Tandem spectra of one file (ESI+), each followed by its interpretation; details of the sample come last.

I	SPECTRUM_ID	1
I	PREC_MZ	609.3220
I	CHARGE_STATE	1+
81.0702/180 "C6H9+"
89.0598/221 "C4H9O2+"
95.0855/166 "C7H11+"
97.1013/173 "C7H13+"
107.0858/209 "C8H11+"
125.0959/271 "C8H13O+"
209.1153/291 "C10H18NaO3+"
227.1280/214 "C12H19O4+"
421.2194/181
609.3232/1000 "C30H50NaO11+ precursor"
Result: Likely formula C30H50O11 ([M+Na]+, ion C30H50NaO11+). Class: Glycerolipids. This ion alone may not settle the call. (p = 0.92). RT = 3.8 min

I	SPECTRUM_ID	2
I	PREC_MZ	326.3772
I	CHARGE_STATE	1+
57.0704/15 "C4H9+"
58.0656/6 "C3H8N+"
71.0859/7 "C5H11+"
186.2217/60 "C12H28N+"
187.2255/8
326.3779/1000 "C22H48N+ precursor"
Result: Didecyl-dimethylammonium, CCCCCCCCCC[N+](C)(C)CCCCCCCCCC or a close isomer (C22H48N, [M]+). Class: Organonitrogen compounds. (p = 0.95). RT = 4.7 min.
Ranked candidates for C22H48N [M]+: Didecyl-dimethylammonium, CCCCCCCCCC[N+](C)(C)CCCCCCCCCC 0.95; something else 0.05

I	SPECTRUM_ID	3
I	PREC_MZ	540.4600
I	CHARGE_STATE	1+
60.0449/1000
89.0599/292
95.0492/189 "C6H7O+"
110.0966/186
121.0645/186 "C8H9O+"
138.0914/808
139.0751/199 "C8H11O2+"
156.1018/656 "C8H14NO2+"
522.4509/240 "C32H60NO4+"
540.4656/783 "C32H62NO5+ precursor"
Result: Ion formula probably C32H62NO5+. This ion alone may not settle the call. (p = 0.64). RT = 5.9 min

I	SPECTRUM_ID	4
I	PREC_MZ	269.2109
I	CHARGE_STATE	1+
57.0704/223 "C4H9+"
71.0858/250 "C5H11+"
81.0701/312 "C6H9+"
95.0855/342 "C7H11+"
99.0805/265
109.1012/221 "C8H13+"
141.0911/320
141.1274/226 "C9H17O+"
155.1067/1000 "C9H15O2+"
251.2005/587 "C16H27O2+"
Result: Level 3: related to the [M+H-H2O]+ ion of 8-hydroxy-8-(3-octyloxiran-2-yl)octanoic acid, CCCCCCCCC1OC1C(O)CCCCCCC(=O)O, with -C2H4 (-28.0313 Da). (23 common, 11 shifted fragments) That gives C16H29O3+. Treat the relationship as a lead only. RT = 4.0 min

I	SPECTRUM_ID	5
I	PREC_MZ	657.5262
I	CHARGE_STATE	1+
57.0341/58 "C3H5O+"
59.0497/177 "C3H7O+"
64.9778/59
73.0288/85 "C3H5O2+"
89.0598/161
133.0864/65
226.9525/46
425.8019/52
467.4618/46 "C34H59+"
657.5278/1000 "C36H74NaO8+ precursor"
Result: Likely formula C36H74O8 ([M+Na]+, ion C36H74NaO8+). This ion alone may not settle the call. (p = 0.91). RT = 6.7 min

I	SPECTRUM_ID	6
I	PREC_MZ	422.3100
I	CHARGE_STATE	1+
67.0546/239 "C5H7+"
81.0701/275 "C6H9+"
93.0700/233 "C7H9+"
95.0856/253 "C7H11+"
107.0856/243 "C8H11+"
109.1013/427 "C8H13+"
123.0417/801
173.1177/274 "C9H17O3+"
229.1435/1000 "C12H21O4+"
269.1746/437
Result: The ion is C21H44NO7+. (p = 0.97). RT = 2.9 min

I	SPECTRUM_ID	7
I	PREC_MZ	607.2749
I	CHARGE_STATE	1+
85.0286/769 "C4H5O2+"
103.0390/1000 "C4H7O3+"
107.0492/515 "C7H7O+"
109.0285/155 "C6H5O2+"
127.0390/762 "C6H7O3+"
145.0496/940 "C6H9O4+"
163.0603/237 "C6H11O5+"
187.1118/143 "C13H15O+"
247.0809/179 "C10H15O7+"
349.1800/145 "C23H25O3+"
Result: Likely formula C31H42O12 ([M+H]+, ion C31H43O12+). (p = 0.90). RT = 2.8 min.
Ranked candidates for C31H42O12 [M+H]+: CC(O)(CC(=O)O)CC(=O)OCC1OC(OC(CCCCc2ccc(O)cc2)CCc2ccc(O)cc2)C(O)C(O)C1O (in silico) 0.13; something else 0.87

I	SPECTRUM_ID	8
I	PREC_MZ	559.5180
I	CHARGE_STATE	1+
57.0703/31 "C4H9+"
64.9778/34
71.0857/21 "C5H11+"
89.0598/101
90.9766/37
133.0862/38
148.8278/17
158.9647/23
417.1721/19
559.5176/1000 "C34H68N2NaO2+ precursor"
Result: Likely formula C34H68N2O2 ([M+Na]+, ion C34H68N2NaO2+). This ion alone may not settle the call. (p = 0.92). RT = 6.6 min

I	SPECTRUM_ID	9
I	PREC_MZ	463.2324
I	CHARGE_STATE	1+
107.0492/1000 "C7H7O+"
131.0491/306 "C9H7O+"
133.0648/161 "C9H9O+"
147.0804/153 "C10H11O+"
173.0598/258 "C11H9O2+"
173.0960/138 "C12H13O+"
187.1117/243 "C13H15O+"
189.1274/129 "C13H17O+"
307.1686/195
349.1800/139 "C23H25O3+"
Result: Putatively 2-[1,7-bis(4-hydroxyphenyl)heptan-3-yloxy]-6-(hydroxymethyl)oxane-3,4,5-triol (C25H34O8, [M+H]+): C1(O)C(OC(CCCCc2ccc(O)cc2)CCc2ccc(O)cc2)OC(CO)C(O)C1O No standard was run, so an isomer is possible. Compound class: Phenylpropanoids and polyketides > Diarylheptanoids. RT = 2.7 min

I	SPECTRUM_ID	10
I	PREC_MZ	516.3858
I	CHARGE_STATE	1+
57.0704/486 "C4H9+"
81.0702/472 "C6H9+"
83.0858/344 "C6H11+"
95.0856/533 "C7H11+"
99.0440/489 "C5H7O2+"
109.1011/353 "C8H13+"
165.0910/521 "C10H13O2+"
207.1018/1000 "C12H15O3+"
475.3189/408
481.3487/363 "C28H49O6+"
Result: Likely formula C28H50O7 ([M+NH4]+, ion C28H54NO7+). (p = 0.96). RT = 5.4 min

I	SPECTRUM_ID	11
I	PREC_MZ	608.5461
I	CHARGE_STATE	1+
57.0704/224 "C4H9+"
59.0496/85 "C3H7O+"
71.0859/221 "C5H11+"
73.0651/52 "C4H9O+"
85.1013/185 "C6H13+"
89.0598/1000
97.1012/61 "C7H13+"
133.0859/453
177.1122/121
283.1747/91 "C12H27O7+"
Result: Likely formula C34H70O7 ([M+NH4]+, ion C34H74NO7+). (p = 0.94). RT = 6.7 min.
Ranked candidates for C34H70O7 [M+NH4]+: CCCCCCCCCCCCCCCCCCCCCCOCCOCCOCCOCCOCCOCCO (in silico) 0.15; CCCCCCCCCCCCCCCCCCCCCOCC(C)OCCOCCOCCOCCOCCO (in silico) 0.03; CCCCCCCCCCCCCCCCCCCCOCC(C)OCC(C)OCCOCCOCCOCCO (in silico) 0.03; something else 0.79

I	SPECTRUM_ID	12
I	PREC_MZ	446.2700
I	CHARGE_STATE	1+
59.0497/550 "C3H7O+"
71.0495/319 "C4H7O+"
83.0494/328 "C5H7O+"
85.0650/371 "C5H9O+"
99.0441/777 "C5H7O2+"
101.0599/321 "C5H9O2+"
107.0856/537 "C8H11+"
123.0805/387 "C8H11O+"
125.0962/1000 "C8H13O+"
143.1068/464 "C8H15O2+"
Result: Likely formula C22H36O8 ([M+NH4]+, ion C22H40NO8+). (p = 0.91). RT = 2.9 min.
Ranked candidates for C22H36O8 [M+NH4]+: CC1(C)OCC(C2OC(C)(C)OC2C=CC2OC(C)(C)OC2C2COC(C)(C)O2)O1 0.11; CCOC(=O)CC1OC2CC3OC4COC(C)(C)OC4CCC3OC2(C)CC1(C)O 0.03; something else 0.86

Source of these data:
Organism: Homo sapiens
Instrument: Q Exactive
This injection: extract: ethanol-water (9:1); method: C18 reverse phase, positive ESI, Q Exactive; material: oral cavity swab; time: day 5
